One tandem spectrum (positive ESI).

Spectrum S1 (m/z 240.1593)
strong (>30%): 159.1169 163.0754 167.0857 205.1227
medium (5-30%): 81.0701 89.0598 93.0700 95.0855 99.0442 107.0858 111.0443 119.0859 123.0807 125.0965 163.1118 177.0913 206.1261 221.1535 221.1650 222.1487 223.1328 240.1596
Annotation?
The ion is C13H22NO3+. (p = 1.00). RT = 3.4 min.
Annotated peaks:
240.1596 C13H22NO3+ (precursor)
223.1328 C13H19O3+ (NH3 lost)
222.1487 C13H20NO2+ (H2O lost)
205.1227 C13H17O2+ (H2O + NH3 lost)
177.0913 C11H13O2+ (C2H9NO lost)
163.1118 C11H15O+ (C2H7NO2 lost)
163.0754 C10H11O2+ (C3H11NO lost)
159.1169 C12H15+ (CH7NO3 lost)
125.0965 C8H13O+ (C5H9NO2 lost)
123.0807 C8H11O+ (C5H11NO2 lost)
119.0859 C9H11+ (C4H11NO3 lost)
111.0443 C6H7O2+ (C7H15NO lost)
107.0858 C8H11+ (C5H11NO3 lost)
99.0442 C5H7O2+ (C8H15NO lost)
95.0855 C7H11+ (C6H11NO3 lost)
93.0700 C7H9+ (C6H13NO3 lost)
81.0701 C6H9+ (C7H13NO3 lost)

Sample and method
Sample origin: Homo sapiens
Acquired on: Q Exactive
Study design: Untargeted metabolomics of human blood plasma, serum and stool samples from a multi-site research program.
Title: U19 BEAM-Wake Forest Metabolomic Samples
Keywords: Serum, Plasma, Fecal
